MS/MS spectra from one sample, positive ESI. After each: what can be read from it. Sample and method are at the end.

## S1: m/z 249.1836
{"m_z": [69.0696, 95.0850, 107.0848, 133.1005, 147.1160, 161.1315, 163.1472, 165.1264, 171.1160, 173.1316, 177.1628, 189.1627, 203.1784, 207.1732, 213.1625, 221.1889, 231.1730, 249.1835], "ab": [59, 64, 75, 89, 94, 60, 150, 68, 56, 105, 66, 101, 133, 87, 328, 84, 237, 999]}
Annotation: Composition C16H25O2+; not identified further. tR 9.2 min.
Peaks: 69.0696 = C5H9+ | 95.0850 = C7H11+ | 107.0848 = C8H11+ | 133.1005 = C10H13+ | 147.1160 = C11H15+ | 161.1315 = C12H17+ (C4H8O2 lost) | 163.1472 = C12H19+ (C4H6O2 lost) | 165.1264 = C11H17O+ (C5H8O lost) | 171.1160 = C13H15+ (C3H10O2 lost) | 173.1316 = C13H17+ (C3H8O2 lost) | 177.1628 = C13H21+ (C3H4O2 lost) | 189.1627 = C14H21+ (C2H4O2 lost) | 203.1784 = C15H23+ (CH2O2 lost) | 207.1732 = C14H23O+ (C2H2O lost) | 213.1625 = C16H21+ (2 H2O lost) | 221.1889 = C15H25O+ (CO lost) | 231.1730 = C16H23O+ (H2O lost) | 249.1835 = C16H25O2+ precursor

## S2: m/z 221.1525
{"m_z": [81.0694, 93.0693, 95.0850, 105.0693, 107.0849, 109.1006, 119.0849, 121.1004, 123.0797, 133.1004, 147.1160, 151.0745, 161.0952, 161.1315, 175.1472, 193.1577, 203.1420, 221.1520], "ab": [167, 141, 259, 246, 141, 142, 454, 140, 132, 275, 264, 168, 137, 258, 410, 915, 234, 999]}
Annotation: Composition C14H21O2+; not identified further. tR 9.2 min.
Peaks: 81.0694 = C6H9+ | 93.0693 = C7H9+ | 95.0850 = C7H11+ | 105.0693 = C8H9+ | 107.0849 = C8H11+ | 109.1006 = C8H13+ | 119.0849 = C9H11+ | 121.1004 = C9H13+ | 123.0797 = C8H11O+ (C6H10O lost) | 133.1004 = C10H13+ (C4H8O2 lost) | 147.1160 = C11H15+ (C3H6O2 lost) | 151.0745 = C9H11O2+ (C5H10 lost) | 161.0952 = C11H13O+ (C3H8O lost) | 161.1315 = C12H17+ (C2H4O2 lost) | 175.1472 = C13H19+ (CH2O2 lost) | 193.1577 = C13H21O+ (CO lost) | 203.1420 = C14H19O+ (H2O lost) | 221.1520 = C14H21O2+ precursor

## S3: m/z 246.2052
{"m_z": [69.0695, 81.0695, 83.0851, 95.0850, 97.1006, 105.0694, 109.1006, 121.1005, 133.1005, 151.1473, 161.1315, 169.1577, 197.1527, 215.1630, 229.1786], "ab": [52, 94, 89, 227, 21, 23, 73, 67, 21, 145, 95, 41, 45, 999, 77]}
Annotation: Composition C13H28NO3+; not identified further. tR 9.3 min.
Peaks: 69.0695 = C5H9+ | 81.0695 = C6H9+ | 83.0851 = C6H11+ | 95.0850 = C7H11+ | 109.1006 = C8H13+ | 121.1005 = C9H13+ | 151.1473 = C11H19+ (C2H9NO3 lost) | 161.1315 = C12H17+ (CH11NO3 lost) | 169.1577 = C11H21O+ (C2H7NO2 lost) | 197.1527 = C12H21O2+ (CH7NO lost) | 215.1630 = C12H23O3+ (CH5N lost) | 229.1786 = C13H25O3+ (NH3 lost)

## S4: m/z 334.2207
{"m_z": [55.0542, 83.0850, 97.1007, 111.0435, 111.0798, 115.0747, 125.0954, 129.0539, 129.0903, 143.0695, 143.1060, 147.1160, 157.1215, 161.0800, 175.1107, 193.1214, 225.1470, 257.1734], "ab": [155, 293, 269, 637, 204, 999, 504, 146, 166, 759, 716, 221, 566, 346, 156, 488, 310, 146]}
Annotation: Ion C16H32NO6+, likely [M+NH4]+ of C16H28O6; structure open. tR 9.3 min.
Peaks: 55.0542 = C4H7+ | 83.0850 = C6H11+ | 97.1007 = C7H13+ | 111.0435 = C6H7O2+ | 111.0798 = C7H11O+ | 115.0747 = C6H11O2+ | 125.0954 = C8H13O+ | 129.0539 = C6H9O3+ | 129.0903 = C7H13O2+ | 143.0695 = C7H11O3+ | 143.1060 = C8H15O2+ | 147.1160 = C11H15+ | 157.1215 = C9H17O2+ | 161.0800 = C7H13O4+ | 175.1107 = C12H15O+ | 225.1470 = C13H21O3+ | 257.1734 = C14H25O4+ (C2H7NO2 lost)

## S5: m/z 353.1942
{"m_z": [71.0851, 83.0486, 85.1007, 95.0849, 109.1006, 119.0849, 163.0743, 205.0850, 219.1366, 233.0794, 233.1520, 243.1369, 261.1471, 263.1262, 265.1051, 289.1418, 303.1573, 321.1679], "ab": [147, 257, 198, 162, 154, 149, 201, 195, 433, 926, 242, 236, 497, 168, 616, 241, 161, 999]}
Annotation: Ion C19H29O6+, likely [M+H]+ of C19H28O6; structure open. tR 9.3 min.
Peaks: 71.0851 = C5H11+ | 83.0486 = C5H7O+ | 85.1007 = C6H13+ | 95.0849 = C7H11+ | 109.1006 = C8H13+ | 119.0849 = C9H11+ | 163.0743 = C10H11O2+ | 205.0850 = C12H13O3+ | 219.1366 = C14H19O2+ | 233.1520 = C15H21O2+ | 243.1369 = C16H19O2+ | 261.1471 = C16H21O3+ (C3H8O3 lost) | 263.1262 = C15H19O4+ (C4H10O2 lost) | 265.1051 = C14H17O5+ (C5H12O lost) | 289.1418 = C17H21O4+ (C2H8O2 lost) | 303.1573 = C18H23O4+ (CH6O2 lost) | 321.1679 = C18H25O5+ (CH4O lost)

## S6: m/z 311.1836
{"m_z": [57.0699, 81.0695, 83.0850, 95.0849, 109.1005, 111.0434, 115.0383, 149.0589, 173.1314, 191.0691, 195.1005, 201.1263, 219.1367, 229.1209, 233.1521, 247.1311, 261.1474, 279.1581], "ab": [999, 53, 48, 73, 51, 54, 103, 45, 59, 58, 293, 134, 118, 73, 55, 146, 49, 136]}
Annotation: Ion C17H27O5+, likely [M+H]+ of C17H26O5; structure open. tR 9.3 min.
Peaks: 57.0699 = C4H9+ | 81.0695 = C6H9+ | 83.0850 = C6H11+ | 95.0849 = C7H11+ | 109.1005 = C8H13+ | 111.0434 = C6H7O2+ | 115.0383 = C5H7O3+ | 149.0589 = C9H9O2+ | 173.1314 = C13H17+ | 195.1005 = C11H15O3+ | 201.1263 = C14H17O+ | 219.1367 = C14H19O2+ (C3H8O3 lost) | 229.1209 = C15H17O2+ (C2H10O3 lost) | 233.1521 = C15H21O2+ (C2H6O3 lost) | 247.1311 = C15H19O3+ (C2H8O2 lost) | 261.1474 = C16H21O3+ (CH6O2 lost) | 279.1581 = C16H23O4+ (CH4O lost)

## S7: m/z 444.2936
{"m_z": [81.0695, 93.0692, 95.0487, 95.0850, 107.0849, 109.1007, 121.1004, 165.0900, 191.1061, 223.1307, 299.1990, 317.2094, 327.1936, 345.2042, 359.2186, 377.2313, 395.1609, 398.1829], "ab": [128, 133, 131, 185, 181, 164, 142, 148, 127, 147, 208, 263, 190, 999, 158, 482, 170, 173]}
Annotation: Ion C23H42NO7+, likely [M+NH4]+ of C23H38O7; structure open. tR 9.3 min.
Peaks: 81.0695 = C6H9+ | 93.0692 = C7H9+ | 95.0487 = C6H7O+ | 95.0850 = C7H11+ | 107.0849 = C8H11+ | 109.1007 = C8H13+ | 121.1004 = C9H13+ | 165.0900 = C10H13O2+ | 191.1061 = C12H15O2+ | 223.1307 = C13H19O3+ | 299.1990 = C20H27O2+ | 317.2094 = C20H29O3+ | 327.1936 = C21H27O3+ | 345.2042 = C21H29O4+ (C2H13NO3 lost) | 359.2186 = C22H31O4+ (CH11NO3 lost)

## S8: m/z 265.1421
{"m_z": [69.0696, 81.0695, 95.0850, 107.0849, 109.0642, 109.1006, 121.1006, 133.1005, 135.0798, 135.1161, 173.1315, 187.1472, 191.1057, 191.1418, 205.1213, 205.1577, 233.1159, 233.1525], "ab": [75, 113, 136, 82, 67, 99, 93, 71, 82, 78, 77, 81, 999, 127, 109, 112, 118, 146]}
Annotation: Composition C15H21O4+; not identified further. tR 9.3 min.
Peaks: 69.0696 = C5H9+ | 81.0695 = C6H9+ | 95.0850 = C7H11+ | 107.0849 = C8H11+ | 109.0642 = C7H9O+ | 109.1006 = C8H13+ | 121.1006 = C9H13+ | 133.1005 = C10H13+ | 135.0798 = C9H11O+ | 135.1161 = C10H15+ | 173.1315 = C13H17+ (C2H4O4 lost) | 187.1472 = C14H19+ (CH2O4 lost) | 191.1057 = C12H15O2+ (C3H6O2 lost) | 191.1418 = C13H19O+ (C2H2O3 lost) | 205.1213 = C13H17O2+ (C2H4O2 lost) | 233.1159 = C14H17O3+ (CH4O lost)

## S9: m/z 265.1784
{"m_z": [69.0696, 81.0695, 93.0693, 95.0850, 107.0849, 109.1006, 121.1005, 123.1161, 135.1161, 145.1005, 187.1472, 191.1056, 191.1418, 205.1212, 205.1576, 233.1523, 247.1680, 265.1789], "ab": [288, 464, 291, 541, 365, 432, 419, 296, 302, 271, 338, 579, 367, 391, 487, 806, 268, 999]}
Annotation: Composition C16H25O3+; not identified further. tR 9.3 min.
Peaks: 69.0696 = C5H9+ | 81.0695 = C6H9+ | 93.0693 = C7H9+ | 95.0850 = C7H11+ | 107.0849 = C8H11+ | 109.1006 = C8H13+ | 121.1005 = C9H13+ | 123.1161 = C9H15+ | 135.1161 = C10H15+ | 145.1005 = C11H13+ | 187.1472 = C14H19+ (C2H6O3 lost) | 191.1056 = C12H15O2+ (C4H10O lost) | 191.1418 = C13H19O+ (C3H6O2 lost) | 205.1212 = C13H17O2+ (C3H8O lost) | 205.1576 = C14H21O+ (C2H4O2 lost) | 233.1523 = C15H21O2+ (CH4O lost) | 247.1680 = C16H23O2+ (H2O lost) | 265.1789 = C16H25O3+ precursor

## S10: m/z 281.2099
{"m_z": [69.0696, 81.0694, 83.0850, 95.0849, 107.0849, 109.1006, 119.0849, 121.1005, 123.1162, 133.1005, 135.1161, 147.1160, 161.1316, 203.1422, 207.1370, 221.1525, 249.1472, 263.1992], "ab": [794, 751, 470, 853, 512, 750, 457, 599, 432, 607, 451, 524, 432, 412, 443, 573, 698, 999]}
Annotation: Composition C17H29O3+; not identified further. tR 9.3 min.
Peaks: 69.0696 = C5H9+ | 81.0694 = C6H9+ | 83.0850 = C6H11+ | 95.0849 = C7H11+ | 107.0849 = C8H11+ | 109.1006 = C8H13+ | 119.0849 = C9H11+ | 121.1005 = C9H13+ | 123.1162 = C9H15+ | 133.1005 = C10H13+ | 135.1161 = C10H15+ | 147.1160 = C11H15+ | 161.1316 = C12H17+ | 203.1422 = C14H19O+ (C3H10O2 lost) | 207.1370 = C13H19O2+ (C4H10O lost) | 221.1525 = C14H21O2+ (C3H8O lost) | 263.1992 = C17H27O2+ (H2O lost)

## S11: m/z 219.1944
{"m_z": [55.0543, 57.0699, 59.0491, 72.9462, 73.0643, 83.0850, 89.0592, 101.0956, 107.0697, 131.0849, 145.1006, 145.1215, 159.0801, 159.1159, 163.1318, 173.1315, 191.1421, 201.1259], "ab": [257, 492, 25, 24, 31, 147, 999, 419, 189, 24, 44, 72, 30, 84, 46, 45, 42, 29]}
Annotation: Composition C12H27O3+; not identified further. Class: Organooxygen compounds. tR 9.3 min.
Peaks: 55.0543 = C4H7+ | 57.0699 = C4H9+ | 83.0850 = C6H11+ | 101.0956 = C6H13O+ | 107.0697 = C4H11O3+ | 145.1215 = C8H17O2+ (C4H10O lost) | 163.1318 = C8H19O3+ (C4H8 lost)

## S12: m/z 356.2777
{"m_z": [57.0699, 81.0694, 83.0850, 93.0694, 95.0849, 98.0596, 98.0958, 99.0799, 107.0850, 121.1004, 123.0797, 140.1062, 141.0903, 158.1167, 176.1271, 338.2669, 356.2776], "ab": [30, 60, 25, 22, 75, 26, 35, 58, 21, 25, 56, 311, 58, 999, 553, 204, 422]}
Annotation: Level 3: related to the [M+H]+ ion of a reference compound, CC(C)CC1NC(=O)CCCCCCCC(C)OC(=O)CC1O, with +C2H4 (+28.0313 Da). That gives C20H37NO4 ([M+H]+). The link is tentative. tR 9.3 min.
Peaks: 107.0850 = C8H11+ | 123.0797 = C8H11O+ | 140.1062 = C8H14NO+ | 158.1167 = C8H16NO2+ | 176.1271 = C8H18NO3+ | 338.2669 = C20H36NO3+ (H2O lost) | 356.2776 = C20H38NO4+ precursor

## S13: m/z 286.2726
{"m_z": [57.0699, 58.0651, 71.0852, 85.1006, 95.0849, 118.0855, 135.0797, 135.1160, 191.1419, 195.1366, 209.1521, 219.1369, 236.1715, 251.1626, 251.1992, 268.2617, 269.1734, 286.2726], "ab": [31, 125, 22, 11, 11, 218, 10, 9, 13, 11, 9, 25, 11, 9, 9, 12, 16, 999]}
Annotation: Composition C17H36NO2+; not identified further. tR 9.3 min.
Peaks: 57.0699 = C4H9+ | 58.0651 = C3H8N+ | 71.0852 = C5H11+ | 85.1006 = C6H13+ | 95.0849 = C7H11+ | 118.0855 = C5H12NO2+ | 135.1160 = C10H15+ | 268.2617 = C17H34NO+ (H2O lost) | 286.2726 = C17H36NO2+ precursor
Candidates for C17H36NO2 [M]+, with the chance of each: 2-carboxyethyl-dodecyl-dimethylazanium, CCCCCCCCCCCC[N+](C)(C)CCC(=O)O (0.43) | not listed (0.57)

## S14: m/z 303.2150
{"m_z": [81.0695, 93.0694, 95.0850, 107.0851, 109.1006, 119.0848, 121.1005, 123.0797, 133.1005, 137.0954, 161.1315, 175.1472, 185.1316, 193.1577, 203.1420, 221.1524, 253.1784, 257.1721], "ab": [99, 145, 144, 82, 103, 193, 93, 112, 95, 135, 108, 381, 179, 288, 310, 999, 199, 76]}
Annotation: Ion C16H31O5+, likely [M+H]+ of C16H30O5; structure open. tR 9.4 min.
Peaks: 81.0695 = C6H9+ | 93.0694 = C7H9+ | 95.0850 = C7H11+ | 107.0851 = C8H11+ | 109.1006 = C8H13+ | 119.0848 = C9H11+ | 121.1005 = C9H13+ | 123.0797 = C8H11O+ | 133.1005 = C10H13+ | 137.0954 = C9H13O+ | 161.1315 = C12H17+ | 175.1472 = C13H19+ | 185.1316 = C14H17+ | 193.1577 = C13H21O+ | 203.1420 = C14H19O+ | 221.1524 = C14H21O2+ (C2H10O3 lost) | 253.1784 = C15H25O3+ (CH6O2 lost)

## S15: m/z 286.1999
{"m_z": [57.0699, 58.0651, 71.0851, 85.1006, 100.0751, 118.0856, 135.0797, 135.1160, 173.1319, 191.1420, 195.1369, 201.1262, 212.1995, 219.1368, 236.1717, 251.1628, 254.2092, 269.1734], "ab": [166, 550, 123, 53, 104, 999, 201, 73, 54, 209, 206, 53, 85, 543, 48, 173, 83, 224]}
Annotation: Composition C15H28NO4+; not identified further. tR 9.4 min.
Peaks: 57.0699 = C4H9+ | 71.0851 = C5H11+ | 85.1006 = C6H13+ | 135.0797 = C9H11O+ | 135.1160 = C10H15+ | 173.1319 = C13H17+ | 191.1420 = C13H19O+ (C2H9NO3 lost) | 195.1369 = C12H19O2+ (C3H9NO2 lost) | 201.1262 = C14H17O+ (CH11NO3 lost) | 212.1995 = C13H26NO+ (C2H2O3 lost) | 219.1368 = C14H19O2+ (CH9NO2 lost) | 251.1628 = C15H23O3+ (H2O + NH3 lost) | 269.1734 = C15H25O4+ (NH3 lost)

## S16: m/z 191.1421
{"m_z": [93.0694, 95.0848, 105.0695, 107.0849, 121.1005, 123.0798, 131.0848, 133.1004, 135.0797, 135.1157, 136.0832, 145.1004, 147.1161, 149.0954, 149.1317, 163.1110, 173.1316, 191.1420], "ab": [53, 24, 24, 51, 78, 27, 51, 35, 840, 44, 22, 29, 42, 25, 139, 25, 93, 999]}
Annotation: Composition C13H19O+; not identified further. tR 9.4 min.
Peaks: 93.0694 = C7H9+ (C6H10O lost) | 107.0849 = C8H11+ (C5H8O lost) | 121.1005 = C9H13+ (C4H6O lost) | 131.0848 = C10H11+ (C3H8O lost) | 133.1004 = C10H13+ (C3H6O lost) | 135.0797 = C9H11O+ (C4H8 lost) | 135.1157 = C10H15+ (C3H4O lost) | 147.1161 = C11H15+ (C2H4O lost) | 149.1317 = C11H17+ (C2H2O lost) | 173.1316 = C13H17+ (H2O lost) | 191.1420 = C13H19O+ precursor

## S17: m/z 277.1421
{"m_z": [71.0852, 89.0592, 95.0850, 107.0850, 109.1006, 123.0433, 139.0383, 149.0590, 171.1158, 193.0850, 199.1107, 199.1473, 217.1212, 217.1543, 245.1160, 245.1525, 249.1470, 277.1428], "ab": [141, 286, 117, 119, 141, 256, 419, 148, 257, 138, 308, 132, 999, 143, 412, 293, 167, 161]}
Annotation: Composition C16H21O4+; not identified further. tR 9.4 min.
Peaks: 71.0852 = C5H11+ | 95.0850 = C7H11+ | 107.0850 = C8H11+ | 109.1006 = C8H13+ | 123.0433 = C7H7O2+ | 139.0383 = C7H7O3+ | 149.0590 = C9H9O2+ | 171.1158 = C13H15+ | 193.0850 = C11H13O3+ (C5H8O lost) | 199.1107 = C14H15O+ (C2H6O3 lost) | 199.1473 = C15H19+ (CH2O4 lost) | 217.1212 = C14H17O2+ (C2H4O2 lost) | 245.1160 = C15H17O3+ (CH4O lost) | 249.1470 = C15H21O3+ (CO lost) | 277.1428 = C16H21O4+ precursor

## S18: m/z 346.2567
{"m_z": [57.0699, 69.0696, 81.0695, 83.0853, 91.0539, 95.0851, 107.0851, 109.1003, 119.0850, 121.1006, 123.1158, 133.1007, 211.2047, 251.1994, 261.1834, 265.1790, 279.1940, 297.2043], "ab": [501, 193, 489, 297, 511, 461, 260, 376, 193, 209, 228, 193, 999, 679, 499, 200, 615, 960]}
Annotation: Composition C18H36NO5+; not identified further. tR 9.4 min.
Peaks: 57.0699 = C4H9+ | 69.0696 = C5H9+ | 81.0695 = C6H9+ | 83.0853 = C6H11+ | 91.0539 = C7H7+ | 95.0851 = C7H11+ | 107.0851 = C8H11+ | 109.1003 = C8H13+ | 119.0850 = C9H11+ | 121.1006 = C9H13+ | 123.1158 = C9H15+ | 133.1007 = C10H13+ | 211.2047 = C14H27O+ | 251.1994 = C16H27O2+ (C2H9NO3 lost) | 261.1834 = C17H25O2+ (CH11NO3 lost) | 265.1790 = C16H25O3+ (C2H11NO2 lost) | 279.1940 = C17H27O3+ (CH9NO2 lost) | 297.2043 = C17H29O4+ (CH7NO lost)

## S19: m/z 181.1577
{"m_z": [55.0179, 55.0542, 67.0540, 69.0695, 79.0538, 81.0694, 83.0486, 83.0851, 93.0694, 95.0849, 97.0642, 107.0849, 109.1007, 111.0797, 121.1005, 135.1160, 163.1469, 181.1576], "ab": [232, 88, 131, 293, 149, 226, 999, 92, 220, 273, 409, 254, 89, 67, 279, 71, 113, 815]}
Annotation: Composition C12H21O+; not identified further. tR 9.4 min.
Peaks: 55.0179 = C3H3O+ | 55.0542 = C4H7+ | 67.0540 = C5H7+ | 69.0695 = C5H9+ | 79.0538 = C6H7+ | 81.0694 = C6H9+ | 83.0486 = C5H7O+ (C7H14 lost) | 83.0851 = C6H11+ (C6H10O lost) | 93.0694 = C7H9+ (C5H12O lost) | 95.0849 = C7H11+ (C5H10O lost) | 97.0642 = C6H9O+ (C6H12 lost) | 107.0849 = C8H11+ (C4H10O lost) | 109.1007 = C8H13+ (C4H8O lost) | 111.0797 = C7H11O+ (C5H10 lost) | 121.1005 = C9H13+ (C3H8O lost) | 135.1160 = C10H15+ (C2H6O lost) | 163.1469 = C12H19+ (H2O lost) | 181.1576 = C12H21O+ precursor

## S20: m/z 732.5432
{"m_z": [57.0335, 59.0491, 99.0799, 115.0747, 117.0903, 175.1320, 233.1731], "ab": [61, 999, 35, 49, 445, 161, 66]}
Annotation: Best structure, with high confidence: PPG (12), CC(O)COC(C)COC(C)COC(C)COC(C)COC(C)COC(C)COC(C)COC(C)COC(C)COC(C)COC(C)CO (C36H74O13, [M+NH4]+). Class: Organooxygen compounds. tR 9.4 min.
Peaks: 57.0335 = C3H5O+ | 59.0491 = C3H7O+ | 115.0747 = C6H11O2+ | 117.0903 = C6H13O2+ | 175.1320 = C9H19O3+ | 233.1731 = C12H25O4+
Candidates for C36H74O13 [M+NH4]+, with the chance of each: PPG (12), CC(O)COC(C)COC(C)COC(C)COC(C)COC(C)COC(C)COC(C)COC(C)COC(C)COC(C)COC(C)CO (0.95) | not listed (0.05)

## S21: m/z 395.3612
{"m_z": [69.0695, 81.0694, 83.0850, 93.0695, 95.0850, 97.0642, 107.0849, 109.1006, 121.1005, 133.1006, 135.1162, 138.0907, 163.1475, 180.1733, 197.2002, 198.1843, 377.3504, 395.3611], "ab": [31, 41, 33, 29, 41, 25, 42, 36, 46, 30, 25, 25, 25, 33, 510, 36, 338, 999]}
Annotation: Best ion formula, uncertain: C24H47N2O2+. tR 9.5 min.
Peaks: 69.0695 = C5H9+ | 81.0694 = C6H9+ | 83.0850 = C6H11+ | 93.0695 = C7H9+ | 95.0850 = C7H11+ | 97.0642 = C6H9O+ | 107.0849 = C8H11+ | 109.1006 = C8H13+ | 121.1005 = C9H13+ | 133.1006 = C10H13+ | 135.1162 = C10H15+ | 138.0907 = C8H12NO+ | 163.1475 = C12H19+ | 180.1733 = C12H22N+ | 197.2002 = C12H25N2+ | 198.1843 = C12H24NO+ | 377.3504 = C24H45N2O+ (H2O lost) | 395.3611 = C24H47N2O2+ precursor

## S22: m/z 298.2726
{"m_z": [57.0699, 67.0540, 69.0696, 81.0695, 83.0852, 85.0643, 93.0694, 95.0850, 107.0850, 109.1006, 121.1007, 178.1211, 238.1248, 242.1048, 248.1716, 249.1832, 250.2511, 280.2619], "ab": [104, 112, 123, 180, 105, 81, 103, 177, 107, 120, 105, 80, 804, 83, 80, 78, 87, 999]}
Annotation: Composition C18H36NO2+; not identified further. tR 9.5 min.
Peaks: 57.0699 = C4H9+ | 67.0540 = C5H7+ | 69.0696 = C5H9+ | 81.0695 = C6H9+ | 83.0852 = C6H11+ | 85.0643 = C5H9O+ | 93.0694 = C7H9+ | 95.0850 = C7H11+ | 107.0850 = C8H11+ | 109.1006 = C8H13+ | 121.1007 = C9H13+ | 250.2511 = C17H32N+ (CH4O2 lost) | 280.2619 = C18H34NO+ (H2O lost)

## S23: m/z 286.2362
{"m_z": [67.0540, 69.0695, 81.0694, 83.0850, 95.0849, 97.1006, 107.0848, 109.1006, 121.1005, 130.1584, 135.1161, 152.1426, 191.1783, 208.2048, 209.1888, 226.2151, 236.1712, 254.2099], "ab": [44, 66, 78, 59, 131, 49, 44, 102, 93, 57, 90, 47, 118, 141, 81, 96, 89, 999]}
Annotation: Ion C16H32NO3+, likely [M+H]+ of C16H31NO3; structure open. tR 9.5 min.
Peaks: 67.0540 = C5H7+ | 69.0695 = C5H9+ | 81.0694 = C6H9+ | 83.0850 = C6H11+ | 95.0849 = C7H11+ | 97.1006 = C7H13+ | 107.0848 = C8H11+ | 109.1006 = C8H13+ | 121.1005 = C9H13+ | 130.1584 = C8H20N+ | 135.1161 = C10H15+ | 152.1426 = C10H18N+ | 191.1783 = C14H23+ (C2H9NO3 lost) | 208.2048 = C14H26N+ (C2H6O3 lost) | 209.1888 = C14H25O+ (C2H7NO2 lost) | 226.2151 = C14H28NO+ (C2H4O2 lost) | 254.2099 = C15H28NO2+ (CH4O lost)

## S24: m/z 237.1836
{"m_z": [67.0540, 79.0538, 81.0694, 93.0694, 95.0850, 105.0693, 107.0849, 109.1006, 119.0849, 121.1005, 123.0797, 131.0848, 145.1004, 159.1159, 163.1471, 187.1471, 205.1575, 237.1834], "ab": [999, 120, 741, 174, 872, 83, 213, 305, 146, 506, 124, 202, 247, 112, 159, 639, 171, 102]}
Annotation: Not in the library, but it fragments like FA 18:3 methyl ester offset by -56.0626 = -C4H8. So [M+H]+ of C15H24O2. Likely change: C4H8 fewer (shorter chain). The formula is firmer than the structure. tR 9.5 min.
Peaks: 67.0540 = C5H7+ | 79.0538 = C6H7+ | 81.0694 = C6H9+ | 93.0694 = C7H9+ | 95.0850 = C7H11+ | 105.0693 = C8H9+ | 107.0849 = C8H11+ | 109.1006 = C8H13+ | 119.0849 = C9H11+ | 121.1005 = C9H13+ | 123.0797 = C8H11O+ | 159.1159 = C12H15+ (C3H10O2 lost) | 163.1471 = C12H19+ (C3H6O2 lost) | 187.1471 = C14H19+ (CH6O2 lost) | 205.1575 = C14H21O+ (CH4O lost) | 237.1834 = C15H25O2+ precursor

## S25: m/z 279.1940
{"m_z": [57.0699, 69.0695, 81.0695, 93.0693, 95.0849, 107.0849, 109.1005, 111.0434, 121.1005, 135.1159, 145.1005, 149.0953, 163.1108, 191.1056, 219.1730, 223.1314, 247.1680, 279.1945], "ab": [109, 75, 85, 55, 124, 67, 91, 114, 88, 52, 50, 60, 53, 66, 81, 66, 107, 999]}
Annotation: Composition C17H27O3+; not identified further. tR 9.5 min.
Peaks: 57.0699 = C4H9+ | 69.0695 = C5H9+ | 81.0695 = C6H9+ | 93.0693 = C7H9+ | 95.0849 = C7H11+ | 107.0849 = C8H11+ | 109.1005 = C8H13+ | 111.0434 = C6H7O2+ | 121.1005 = C9H13+ | 135.1159 = C10H15+ | 145.1005 = C11H13+ | 149.0953 = C10H13O+ | 163.1108 = C11H15O+ | 191.1056 = C12H15O2+ (C5H12O lost) | 219.1730 = C15H23O+ (C2H4O2 lost) | 223.1314 = C13H19O3+ (C4H8 lost) | 247.1680 = C16H23O2+ (CH4O lost) | 279.1945 = C17H27O3+ precursor

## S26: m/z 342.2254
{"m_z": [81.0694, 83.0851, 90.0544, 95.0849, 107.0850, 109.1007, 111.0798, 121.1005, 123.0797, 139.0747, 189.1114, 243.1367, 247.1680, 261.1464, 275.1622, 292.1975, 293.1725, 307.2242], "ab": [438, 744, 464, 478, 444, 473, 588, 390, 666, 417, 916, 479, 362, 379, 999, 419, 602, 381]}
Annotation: Composition C18H32NO5+; not identified further. tR 9.5 min.
Peaks: 81.0694 = C6H9+ | 83.0851 = C6H11+ | 95.0849 = C7H11+ | 107.0850 = C8H11+ | 109.1007 = C8H13+ | 111.0798 = C7H11O+ | 121.1005 = C9H13+ | 123.0797 = C8H11O+ | 139.0747 = C8H11O2+ | 189.1114 = C9H17O4+ | 243.1367 = C16H19O2+ (C2H13NO3 lost) | 247.1680 = C16H23O2+ (C2H9NO3 lost) | 261.1464 = C16H21O3+ (C2H11NO2 lost) | 275.1622 = C17H23O3+ (CH9NO2 lost) | 293.1725 = C17H25O4+ (CH7NO lost)

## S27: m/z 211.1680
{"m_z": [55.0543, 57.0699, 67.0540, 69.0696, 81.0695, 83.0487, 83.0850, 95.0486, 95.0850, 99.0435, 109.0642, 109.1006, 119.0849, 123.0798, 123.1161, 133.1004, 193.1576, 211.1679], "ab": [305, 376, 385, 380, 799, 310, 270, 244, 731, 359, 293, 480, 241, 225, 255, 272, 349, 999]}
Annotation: Composition C13H23O2+; not identified further. tR 9.5 min.
Peaks: 55.0543 = C4H7+ | 57.0699 = C4H9+ | 67.0540 = C5H7+ | 69.0696 = C5H9+ | 81.0695 = C6H9+ | 83.0487 = C5H7O+ | 83.0850 = C6H11+ | 95.0486 = C6H7O+ | 95.0850 = C7H11+ | 99.0435 = C5H7O2+ | 109.0642 = C7H9O+ | 109.1006 = C8H13+ | 123.0798 = C8H11O+ (C5H12O lost) | 123.1161 = C9H15+ (C4H8O2 lost) | 133.1004 = C10H13+ (C3H10O2 lost) | 193.1576 = C13H21O+ (H2O lost) | 211.1679 = C13H23O2+ precursor

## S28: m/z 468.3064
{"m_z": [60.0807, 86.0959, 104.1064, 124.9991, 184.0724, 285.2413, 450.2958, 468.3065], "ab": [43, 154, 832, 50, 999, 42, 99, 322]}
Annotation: LPC 14:0, C22H46NO7P, [M+H]+; lysophosphatidylcholine by its class-specific fragments. tR 9.6 min.
Peaks: 60.0807 = C3H10N+ | 86.0959 = C5H12N+ | 104.1064 = C5H14NO+ | 124.9991 = C2H6O4P+ | 184.0724 = C5H15NO4P+ | 285.2413 = C17H33O3+ | 450.2958 = C22H45NO6P+ (H2O lost) | 468.3065 = C22H47NO7P+ precursor

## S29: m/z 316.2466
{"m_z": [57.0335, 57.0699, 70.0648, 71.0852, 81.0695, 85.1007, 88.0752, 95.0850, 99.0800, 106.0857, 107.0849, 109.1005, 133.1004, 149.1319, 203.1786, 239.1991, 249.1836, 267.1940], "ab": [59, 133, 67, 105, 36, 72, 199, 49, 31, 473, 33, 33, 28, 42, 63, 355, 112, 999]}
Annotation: Composition C17H34NO4+; not identified further. tR 9.6 min.
Peaks: 57.0335 = C3H5O+ | 57.0699 = C4H9+ | 71.0852 = C5H11+ | 85.1007 = C6H13+ | 95.0850 = C7H11+ | 149.1319 = C11H17+ | 203.1786 = C15H23+ | 239.1991 = C15H27O2+ (C2H7NO2 lost) | 249.1836 = C16H25O2+ (CH9NO2 lost) | 267.1940 = C16H27O3+ (CH7NO lost)

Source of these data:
Listed for the study as a whole: environmental samples, Synechococcus
Mass spectrometer: Q Exactive Plus
Preparation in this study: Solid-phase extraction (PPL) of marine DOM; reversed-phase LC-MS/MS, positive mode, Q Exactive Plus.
Sample metadata: material: marine dissolved organic matter mixed with algal extract; method: positive mode MS2, Q Exactive Plus
Dataset: DOM Inter-Laboratory-LCMS-2021-Lab030
Tags: DOM, Interlab study
